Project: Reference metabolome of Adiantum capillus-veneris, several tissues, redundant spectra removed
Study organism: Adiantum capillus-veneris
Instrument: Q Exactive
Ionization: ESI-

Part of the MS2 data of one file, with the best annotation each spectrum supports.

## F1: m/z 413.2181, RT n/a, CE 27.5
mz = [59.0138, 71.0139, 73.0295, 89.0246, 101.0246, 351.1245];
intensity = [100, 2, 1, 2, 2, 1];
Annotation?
Ion formula C21H33O8-; adduct and structure open.
Fragment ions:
  m/z 59.0138 C2H3O2-

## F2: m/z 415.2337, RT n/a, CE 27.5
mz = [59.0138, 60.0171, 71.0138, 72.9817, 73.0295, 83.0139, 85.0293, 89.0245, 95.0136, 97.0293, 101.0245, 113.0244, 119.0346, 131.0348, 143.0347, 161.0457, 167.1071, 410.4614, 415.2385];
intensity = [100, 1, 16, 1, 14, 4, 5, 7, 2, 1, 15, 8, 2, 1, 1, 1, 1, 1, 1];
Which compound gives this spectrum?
Ion formula C21H35O8-; adduct and structure open.
Fragment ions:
  m/z 59.0138 C2H3O2-
  m/z 71.0138 C3H3O2-
  m/z 73.0295 C3H5O2-
  m/z 83.0139 C4H3O2-
  m/z 85.0293 C4H5O2-
  m/z 89.0245 C3H5O3-
  m/z 101.0245 C4H5O3-
  m/z 113.0244 C5H5O3-
  m/z 415.2385 C21H35O8- (precursor)

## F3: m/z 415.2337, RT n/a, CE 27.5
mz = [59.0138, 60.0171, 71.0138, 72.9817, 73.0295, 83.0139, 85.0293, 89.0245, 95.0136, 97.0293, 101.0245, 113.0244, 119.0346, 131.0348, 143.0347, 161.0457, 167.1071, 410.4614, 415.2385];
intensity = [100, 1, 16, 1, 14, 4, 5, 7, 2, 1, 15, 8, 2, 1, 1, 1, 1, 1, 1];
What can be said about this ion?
Ion formula C21H35O8-; adduct and structure open.
Fragment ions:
  m/z 59.0138 C2H3O2-
  m/z 71.0138 C3H3O2-
  m/z 73.0295 C3H5O2-
  m/z 83.0139 C4H3O2-
  m/z 85.0293 C4H5O2-
  m/z 89.0245 C3H5O3-
  m/z 101.0245 C4H5O3-
  m/z 113.0244 C5H5O3-
  m/z 415.2385 C21H35O8- (precursor)

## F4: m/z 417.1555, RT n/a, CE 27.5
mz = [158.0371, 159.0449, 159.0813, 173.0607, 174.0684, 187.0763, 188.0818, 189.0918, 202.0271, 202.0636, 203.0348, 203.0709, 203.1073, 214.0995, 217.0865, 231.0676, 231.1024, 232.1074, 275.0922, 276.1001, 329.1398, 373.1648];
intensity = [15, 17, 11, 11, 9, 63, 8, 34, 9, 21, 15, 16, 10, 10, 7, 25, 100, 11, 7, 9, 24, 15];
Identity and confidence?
C22H25O8-; most likely C22H26O8 as [M-H]-. No structure assigned.
Fragment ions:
  m/z 158.0371 C10H6O2-•
  m/z 159.0449 C10H7O2-
  m/z 159.0813 C11H11O-
  m/z 173.0607 C11H9O2-
  m/z 187.0763 C12H11O2-
  m/z 189.0918 C12H13O2-
  m/z 202.0636 C12H10O3-•
  m/z 203.0348 C11H7O4-
  m/z 203.0709 C12H11O3-
  m/z 203.1073 C13H15O2-
  m/z 214.0995 C14H14O2-•
  m/z 231.0676 C13H11O4-
  m/z 231.1024 C14H15O3-
  m/z 329.1398 C19H21O5- loss of C3H4O3

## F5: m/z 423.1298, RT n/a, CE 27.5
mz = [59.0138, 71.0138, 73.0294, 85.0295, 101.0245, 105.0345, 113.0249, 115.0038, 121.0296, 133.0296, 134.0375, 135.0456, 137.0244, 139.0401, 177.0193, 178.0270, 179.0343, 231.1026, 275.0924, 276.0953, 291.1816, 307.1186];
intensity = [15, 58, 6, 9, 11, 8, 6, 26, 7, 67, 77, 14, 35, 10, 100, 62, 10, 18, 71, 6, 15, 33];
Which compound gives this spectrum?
C20H23O10-; most likely C20H24O10 as [M-H]-. No structure assigned.
Fragment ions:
  m/z 59.0138 C2H3O2-
  m/z 71.0138 C3H3O2-
  m/z 73.0294 C3H5O2-
  m/z 85.0295 C4H5O2-
  m/z 101.0245 C4H5O3-
  m/z 105.0345 C7H5O-
  m/z 113.0249 C5H5O3-
  m/z 115.0038 C4H3O4-
  m/z 121.0296 C7H5O2-
  m/z 133.0296 C8H5O2-
  m/z 134.0375 C8H6O2-•
  m/z 135.0456 C8H7O2-
  m/z 137.0244 C7H5O3-
  m/z 139.0401 C7H7O3-
  m/z 177.0193 C9H5O4-
  m/z 178.0270 C9H6O4-•
  m/z 231.1026 C14H15O3-
  m/z 275.0924 C15H15O5-
  m/z 307.1186 C16H19O6-

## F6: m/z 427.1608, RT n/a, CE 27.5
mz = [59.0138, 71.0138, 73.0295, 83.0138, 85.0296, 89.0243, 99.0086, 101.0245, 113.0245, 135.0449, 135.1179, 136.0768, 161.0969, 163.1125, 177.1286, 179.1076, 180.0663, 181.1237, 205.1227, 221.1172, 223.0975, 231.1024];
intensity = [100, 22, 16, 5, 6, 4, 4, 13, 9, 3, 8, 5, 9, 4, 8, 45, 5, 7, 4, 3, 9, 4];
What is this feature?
C20H27O10-; most likely C20H28O10 as [M-H]-. No structure assigned.
Fragment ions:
  m/z 59.0138 C2H3O2-
  m/z 71.0138 C3H3O2-
  m/z 73.0295 C3H5O2-
  m/z 83.0138 C4H3O2-
  m/z 85.0296 C4H5O2-
  m/z 89.0243 C3H5O3-
  m/z 99.0086 C4H3O3-
  m/z 101.0245 C4H5O3-
  m/z 113.0245 C5H5O3-
  m/z 135.1179 C10H15-
  m/z 161.0969 C11H13O-
  m/z 163.1125 C11H15O-
  m/z 177.1286 C12H17O-
  m/z 179.1076 C11H15O2-
  m/z 181.1237 C11H17O2-
  m/z 223.0975 C12H15O4-

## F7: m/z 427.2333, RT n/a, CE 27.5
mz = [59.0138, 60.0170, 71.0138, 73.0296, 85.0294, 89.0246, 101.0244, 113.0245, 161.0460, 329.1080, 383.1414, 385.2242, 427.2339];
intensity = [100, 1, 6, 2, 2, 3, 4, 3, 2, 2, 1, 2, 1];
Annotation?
C22H35O8-; most likely C22H36O8 as [M-H]-. No structure assigned.
Fragment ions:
  m/z 59.0138 C2H3O2-
  m/z 71.0138 C3H3O2-
  m/z 427.2339 C22H35O8- (precursor)

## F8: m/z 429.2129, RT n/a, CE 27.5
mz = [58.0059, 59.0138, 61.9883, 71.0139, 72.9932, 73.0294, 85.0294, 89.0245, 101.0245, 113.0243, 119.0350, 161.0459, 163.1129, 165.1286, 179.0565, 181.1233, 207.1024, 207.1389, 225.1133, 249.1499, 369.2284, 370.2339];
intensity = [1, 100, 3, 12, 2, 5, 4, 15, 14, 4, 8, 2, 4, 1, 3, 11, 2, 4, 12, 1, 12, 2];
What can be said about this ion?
C21H33O9-; most likely C21H34O9 as [M-H]-. No structure assigned.
Fragment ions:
  m/z 59.0138 C2H3O2-
  m/z 71.0139 C3H3O2-
  m/z 73.0294 C3H5O2-
  m/z 89.0245 C3H5O3-
  m/z 101.0245 C4H5O3-
  m/z 119.0350 C4H7O4-
  m/z 163.1129 C11H15O-
  m/z 181.1233 C11H17O2-
  m/z 207.1389 C13H19O2-
  m/z 225.1133 C12H17O4-

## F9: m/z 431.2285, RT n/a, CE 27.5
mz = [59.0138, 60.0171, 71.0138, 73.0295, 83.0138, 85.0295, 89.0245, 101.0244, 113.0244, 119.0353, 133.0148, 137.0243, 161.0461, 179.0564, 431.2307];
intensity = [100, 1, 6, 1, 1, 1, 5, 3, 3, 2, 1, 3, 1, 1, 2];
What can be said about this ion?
Ion formula C21H35O9-; adduct and structure open.
Fragment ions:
  m/z 59.0138 C2H3O2-
  m/z 71.0138 C3H3O2-
  m/z 89.0245 C3H5O3-
  m/z 431.2307 C21H35O9- (precursor)

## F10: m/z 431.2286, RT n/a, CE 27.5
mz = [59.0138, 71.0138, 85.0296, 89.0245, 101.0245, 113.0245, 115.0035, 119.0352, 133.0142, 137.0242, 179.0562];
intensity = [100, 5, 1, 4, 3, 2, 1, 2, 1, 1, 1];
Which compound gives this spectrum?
Ion formula C21H35O9-; adduct and structure open.
Fragment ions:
  m/z 59.0138 C2H3O2-
  m/z 71.0138 C3H3O2-
  m/z 89.0245 C3H5O3-

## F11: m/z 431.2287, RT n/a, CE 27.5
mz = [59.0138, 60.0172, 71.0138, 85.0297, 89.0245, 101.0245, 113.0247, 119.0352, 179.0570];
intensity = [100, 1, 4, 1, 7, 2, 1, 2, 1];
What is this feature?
Ion formula C21H35O9-; adduct and structure open.
Fragment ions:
  m/z 59.0138 C2H3O2-
  m/z 89.0245 C3H5O3-

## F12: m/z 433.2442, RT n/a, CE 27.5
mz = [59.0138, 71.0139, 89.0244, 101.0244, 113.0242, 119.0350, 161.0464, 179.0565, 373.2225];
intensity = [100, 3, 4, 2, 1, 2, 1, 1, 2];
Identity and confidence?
Ion formula C21H37O9-; adduct and structure open.
Fragment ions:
  m/z 59.0138 C2H3O2-

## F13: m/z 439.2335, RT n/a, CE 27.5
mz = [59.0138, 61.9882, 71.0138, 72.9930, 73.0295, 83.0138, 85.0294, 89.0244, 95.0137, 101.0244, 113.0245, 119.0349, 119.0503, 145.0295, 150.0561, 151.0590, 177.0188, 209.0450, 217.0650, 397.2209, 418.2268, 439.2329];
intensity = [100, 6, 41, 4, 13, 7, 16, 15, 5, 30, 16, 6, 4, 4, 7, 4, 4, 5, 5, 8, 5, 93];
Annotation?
C23H35O8-; most likely C23H36O8 as [M-H]-. No structure assigned. Likely class: Prenol lipids.
Fragment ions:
  m/z 59.0138 C2H3O2-
  m/z 71.0138 C3H3O2-
  m/z 72.9930 C2HO3-
  m/z 73.0295 C3H5O2-
  m/z 83.0138 C4H3O2-
  m/z 85.0294 C4H5O2-
  m/z 89.0244 C3H5O3-
  m/z 95.0137 C5H3O2-
  m/z 101.0244 C4H5O3-
  m/z 113.0245 C5H5O3-
  m/z 119.0349 C4H7O4-
  m/z 145.0295 C9H5O2-
  m/z 177.0188 C9H5O4-
  m/z 439.2329 C23H35O8- (precursor)

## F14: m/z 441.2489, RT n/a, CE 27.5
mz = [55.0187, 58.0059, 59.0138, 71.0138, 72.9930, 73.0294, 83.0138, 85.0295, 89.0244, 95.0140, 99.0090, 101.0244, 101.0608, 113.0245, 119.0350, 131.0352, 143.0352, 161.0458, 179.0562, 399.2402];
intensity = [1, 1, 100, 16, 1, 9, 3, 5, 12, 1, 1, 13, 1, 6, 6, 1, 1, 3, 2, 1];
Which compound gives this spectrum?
C23H37O8-; most likely C23H38O8 as [M-H]-. No structure assigned.
Fragment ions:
  m/z 59.0138 C2H3O2-
  m/z 71.0138 C3H3O2-
  m/z 73.0294 C3H5O2-
  m/z 85.0295 C4H5O2-
  m/z 89.0244 C3H5O3-
  m/z 101.0244 C4H5O3-
  m/z 113.0245 C5H5O3-
  m/z 119.0350 C4H7O4-

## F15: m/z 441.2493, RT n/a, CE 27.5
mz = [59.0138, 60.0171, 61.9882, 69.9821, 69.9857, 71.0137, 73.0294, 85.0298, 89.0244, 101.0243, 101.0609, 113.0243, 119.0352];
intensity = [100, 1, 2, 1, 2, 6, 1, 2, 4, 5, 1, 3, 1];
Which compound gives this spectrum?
Ion formula C23H37O8-; adduct and structure open.
Fragment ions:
  m/z 59.0138 C2H3O2-
  m/z 71.0137 C3H3O2-
  m/z 101.0243 C4H5O3-

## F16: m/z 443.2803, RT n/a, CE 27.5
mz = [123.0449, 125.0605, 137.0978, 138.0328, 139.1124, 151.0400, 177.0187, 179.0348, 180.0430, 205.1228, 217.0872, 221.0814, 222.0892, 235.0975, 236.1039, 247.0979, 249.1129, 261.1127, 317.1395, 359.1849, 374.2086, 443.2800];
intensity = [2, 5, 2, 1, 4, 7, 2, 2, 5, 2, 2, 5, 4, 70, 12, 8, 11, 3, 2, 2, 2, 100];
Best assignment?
C27H39O5-; most likely C27H40O5 as [M-H]-. No structure assigned.
Fragment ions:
  m/z 125.0605 C7H9O2-
  m/z 139.1124 C9H15O-
  m/z 151.0400 C8H7O3-
  m/z 235.0975 C13H15O4-
  m/z 247.0979 C14H15O4-
  m/z 249.1129 C14H17O4-
  m/z 443.2800 C27H39O5- (precursor)
Ranked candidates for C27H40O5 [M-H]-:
  CCC(C)C(=O)C1=C(O)C(C)=C2OC(C(C)(O)CCC=C(C)C)CC2(CC=C(C)C)C1=O 0.07
  C=C(C)C1CCC(C)(O)C1CC1=C(O)C(C)(CC=C(C)C)C(=O)C(C(=O)C(C)CC)=C1O 0.04
  not listed 0.89

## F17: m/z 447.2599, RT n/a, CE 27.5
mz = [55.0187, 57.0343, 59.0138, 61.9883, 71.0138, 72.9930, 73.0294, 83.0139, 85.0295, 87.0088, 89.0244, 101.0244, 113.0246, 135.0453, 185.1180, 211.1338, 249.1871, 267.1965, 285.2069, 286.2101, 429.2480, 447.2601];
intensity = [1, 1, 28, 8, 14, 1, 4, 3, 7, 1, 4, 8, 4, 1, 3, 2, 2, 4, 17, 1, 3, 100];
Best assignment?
Ion formula C22H39O9-; adduct and structure open.
Fragment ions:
  m/z 55.0187 C3H3O-
  m/z 57.0343 C3H5O-
  m/z 59.0138 C2H3O2-
  m/z 71.0138 C3H3O2-
  m/z 72.9930 C2HO3-
  m/z 73.0294 C3H5O2-
  m/z 83.0139 C4H3O2-
  m/z 85.0295 C4H5O2-
  m/z 87.0088 C3H3O3-
  m/z 89.0244 C3H5O3-
  m/z 101.0244 C4H5O3-
  m/z 113.0246 C5H5O3-
  m/z 135.0453 C8H7O2-
  m/z 185.1180 C10H17O3-
  m/z 211.1338 C12H19O3-
  m/z 249.1871 C16H25O2-
  m/z 267.1965 C16H27O3-
  m/z 285.2069 C16H29O4-
  m/z 447.2601 C22H39O9- (precursor)

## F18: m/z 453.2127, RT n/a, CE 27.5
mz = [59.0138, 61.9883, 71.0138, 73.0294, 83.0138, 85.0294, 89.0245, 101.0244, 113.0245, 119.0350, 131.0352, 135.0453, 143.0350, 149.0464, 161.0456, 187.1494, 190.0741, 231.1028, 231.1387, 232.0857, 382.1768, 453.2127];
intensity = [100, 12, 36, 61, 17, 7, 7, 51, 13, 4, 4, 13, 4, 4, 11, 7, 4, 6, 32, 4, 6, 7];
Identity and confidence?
Ion formula C23H33O9-; adduct and structure open. Likely class: Prenol lipids.
Fragment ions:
  m/z 59.0138 C2H3O2-
  m/z 71.0138 C3H3O2-
  m/z 73.0294 C3H5O2-
  m/z 83.0138 C4H3O2-
  m/z 85.0294 C4H5O2-
  m/z 89.0245 C3H5O3-
  m/z 101.0244 C4H5O3-
  m/z 113.0245 C5H5O3-
  m/z 131.0352 C5H7O4-
  m/z 135.0453 C8H7O2-
  m/z 143.0350 C6H7O4-
  m/z 149.0464 C5H9O5-
  m/z 161.0456 C6H9O5-
  m/z 187.1494 C14H19-
  m/z 231.1028 C14H15O3-
  m/z 231.1387 C15H19O2-
  m/z 453.2127 C23H33O9- (precursor)

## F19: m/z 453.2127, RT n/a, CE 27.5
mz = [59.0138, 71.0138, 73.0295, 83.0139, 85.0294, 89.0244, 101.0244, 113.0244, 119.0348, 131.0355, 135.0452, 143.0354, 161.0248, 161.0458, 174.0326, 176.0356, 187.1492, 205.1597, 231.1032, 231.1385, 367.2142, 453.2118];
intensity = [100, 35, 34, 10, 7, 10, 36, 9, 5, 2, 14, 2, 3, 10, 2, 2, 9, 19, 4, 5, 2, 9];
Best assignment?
C23H33O9-; most likely C23H34O9 as [M-H]-. No structure assigned.
Fragment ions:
  m/z 59.0138 C2H3O2-
  m/z 71.0138 C3H3O2-
  m/z 73.0295 C3H5O2-
  m/z 83.0139 C4H3O2-
  m/z 85.0294 C4H5O2-
  m/z 89.0244 C3H5O3-
  m/z 101.0244 C4H5O3-
  m/z 113.0244 C5H5O3-
  m/z 119.0348 C4H7O4-
  m/z 135.0452 C8H7O2-
  m/z 161.0458 C6H9O5-
  m/z 187.1492 C14H19-
  m/z 205.1597 C14H21O-
  m/z 231.1032 C14H15O3-
  m/z 453.2118 C23H33O9- (precursor)

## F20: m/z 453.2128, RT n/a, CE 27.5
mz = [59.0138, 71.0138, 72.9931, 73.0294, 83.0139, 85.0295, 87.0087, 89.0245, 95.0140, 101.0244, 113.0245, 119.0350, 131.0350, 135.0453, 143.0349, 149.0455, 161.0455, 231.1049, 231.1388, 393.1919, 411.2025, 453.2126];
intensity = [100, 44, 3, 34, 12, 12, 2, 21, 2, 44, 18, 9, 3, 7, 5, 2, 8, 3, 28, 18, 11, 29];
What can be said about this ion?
Ion formula C23H33O9-; adduct and structure open. Likely class: Prenol lipids.
Fragment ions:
  m/z 59.0138 C2H3O2-
  m/z 71.0138 C3H3O2-
  m/z 73.0294 C3H5O2-
  m/z 83.0139 C4H3O2-
  m/z 85.0295 C4H5O2-
  m/z 89.0245 C3H5O3-
  m/z 101.0244 C4H5O3-
  m/z 113.0245 C5H5O3-
  m/z 119.0350 C4H7O4-
  m/z 135.0453 C8H7O2-
  m/z 143.0349 C6H7O4-
  m/z 161.0455 C6H9O5-
  m/z 231.1388 C15H19O2-
  m/z 393.1919 C21H29O7- loss of C2H4O2
  m/z 411.2025 C21H31O8- loss of C2H2O
  m/z 453.2126 C23H33O9- (precursor)

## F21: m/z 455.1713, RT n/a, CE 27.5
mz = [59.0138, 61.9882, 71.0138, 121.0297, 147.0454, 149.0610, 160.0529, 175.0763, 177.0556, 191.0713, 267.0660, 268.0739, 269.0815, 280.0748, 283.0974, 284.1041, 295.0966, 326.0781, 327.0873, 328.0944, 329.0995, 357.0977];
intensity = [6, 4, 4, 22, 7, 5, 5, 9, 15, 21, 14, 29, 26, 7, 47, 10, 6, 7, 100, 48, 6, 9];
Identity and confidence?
Ion formula C25H27O8-; adduct and structure open.
Fragment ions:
  m/z 59.0138 C2H3O2-
  m/z 121.0297 C7H5O2-
  m/z 147.0454 C9H7O2-
  m/z 149.0610 C9H9O2-
  m/z 175.0763 C11H11O2-
  m/z 177.0556 C10H9O3-
  m/z 191.0713 C11H11O3-
  m/z 267.0660 C16H11O4-
  m/z 268.0739 C16H12O4-•
  m/z 283.0974 C17H15O4-
  m/z 327.0873 C18H15O6-

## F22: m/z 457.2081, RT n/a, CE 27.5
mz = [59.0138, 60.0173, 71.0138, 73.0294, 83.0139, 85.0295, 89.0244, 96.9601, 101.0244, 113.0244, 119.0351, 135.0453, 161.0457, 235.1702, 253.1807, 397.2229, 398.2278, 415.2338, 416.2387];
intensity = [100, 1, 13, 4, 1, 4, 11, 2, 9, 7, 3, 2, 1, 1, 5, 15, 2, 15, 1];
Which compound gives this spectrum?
Ion formula C22H33O10-; adduct and structure open.
Fragment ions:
  m/z 59.0138 C2H3O2-
  m/z 71.0138 C3H3O2-
  m/z 73.0294 C3H5O2-
  m/z 85.0295 C4H5O2-
  m/z 89.0244 C3H5O3-
  m/z 101.0244 C4H5O3-
  m/z 113.0244 C5H5O3-
  m/z 253.1807 C15H25O3-
Ranked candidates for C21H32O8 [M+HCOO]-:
  CC(=O)OCC1OC(OC(C)C=CC2C(C)=CC(=O)CC2(C)C)C(O)C(O)C1O 0.43
  CC(=O)OC1C(OC(C)C=CC2C(C)=CC(=O)CC2(C)C)OC(CO)C(O)C1O (in silico) 0.03
  not listed 0.54

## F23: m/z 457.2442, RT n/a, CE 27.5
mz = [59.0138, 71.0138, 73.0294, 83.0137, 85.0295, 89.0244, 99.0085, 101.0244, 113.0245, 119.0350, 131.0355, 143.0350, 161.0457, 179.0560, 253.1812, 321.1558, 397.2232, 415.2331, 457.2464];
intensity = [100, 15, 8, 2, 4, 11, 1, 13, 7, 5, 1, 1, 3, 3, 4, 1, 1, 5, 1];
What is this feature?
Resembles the [M+HCOO]- spectrum of a known compound (CC1=CC2C(CC1OC1OC(CO)C(O)C(O)C1O)C(C)CC(=O)C2C(C)C, m/z 443.2287); the precursor differs by +CH2. (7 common, 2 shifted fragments) Formula C22H36O7, [M+HCOO]-. Suggests one more CH2 (methylated form or homolog). Treat the relationship as a lead only.
Fragment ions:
  m/z 59.0138 C2H3O2-
  m/z 71.0138 C3H3O2-
  m/z 73.0294 C3H5O2-
  m/z 85.0295 C4H5O2-
  m/z 89.0244 C3H5O3-
  m/z 101.0244 C4H5O3-
  m/z 113.0245 C5H5O3-
  m/z 161.0457 C6H9O5-
  m/z 397.2232 C21H33O7- loss of C2H4O2
  m/z 457.2464 C23H37O9- (precursor)

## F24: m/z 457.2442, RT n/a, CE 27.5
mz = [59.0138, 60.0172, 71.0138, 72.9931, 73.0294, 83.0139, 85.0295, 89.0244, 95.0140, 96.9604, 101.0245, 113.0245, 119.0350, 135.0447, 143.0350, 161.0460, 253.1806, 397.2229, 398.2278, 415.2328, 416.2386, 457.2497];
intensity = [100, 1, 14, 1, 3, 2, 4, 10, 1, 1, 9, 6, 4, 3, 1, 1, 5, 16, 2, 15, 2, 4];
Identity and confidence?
Level 3: related to the [M+HCOO]- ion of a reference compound, CC1=CC2C(CC1OC1OC(CO)C(O)C(O)C1O)C(C)CC(=O)C2C(C)C, with +CH2 (+14.0157 Da). 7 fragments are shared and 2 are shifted. Formula C22H36O7, [M+HCOO]-. Reads as one more CH2 (methylated form or homolog). The link is tentative.
Fragment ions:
  m/z 59.0138 C2H3O2-
  m/z 71.0138 C3H3O2-
  m/z 73.0294 C3H5O2-
  m/z 85.0295 C4H5O2-
  m/z 89.0244 C3H5O3-
  m/z 101.0245 C4H5O3-
  m/z 113.0245 C5H5O3-
  m/z 161.0460 C6H9O5-
  m/z 397.2229 C21H33O7- loss of C2H4O2
  m/z 457.2497 C23H37O9- (precursor)

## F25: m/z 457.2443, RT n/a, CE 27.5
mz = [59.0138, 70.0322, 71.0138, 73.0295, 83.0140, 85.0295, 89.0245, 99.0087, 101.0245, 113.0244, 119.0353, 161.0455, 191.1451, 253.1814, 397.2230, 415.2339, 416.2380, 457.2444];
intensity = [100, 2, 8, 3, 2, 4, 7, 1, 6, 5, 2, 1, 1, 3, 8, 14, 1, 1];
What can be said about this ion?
Level 3: related to the [M+HCOO]- ion of a known compound, CC1=CC2C(CC1OC1OC(CO)C(O)C(O)C1O)C(C)CC(=O)C2C(C)C, with +CH2 (+14.0157 Da). (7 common, 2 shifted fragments) Ion C23H37O9-, neutral C22H36O7. Most simply one more CH2 (methylated form or homolog), position undetermined. The scaffold is a hypothesis.
Fragment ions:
  m/z 59.0138 C2H3O2-
  m/z 71.0138 C3H3O2-
  m/z 73.0295 C3H5O2-
  m/z 85.0295 C4H5O2-
  m/z 89.0245 C3H5O3-
  m/z 101.0245 C4H5O3-
  m/z 113.0244 C5H5O3-
  m/z 161.0455 C6H9O5-
  m/z 397.2230 C21H33O7- loss of C2H4O2
  m/z 457.2444 C23H37O9- (precursor)
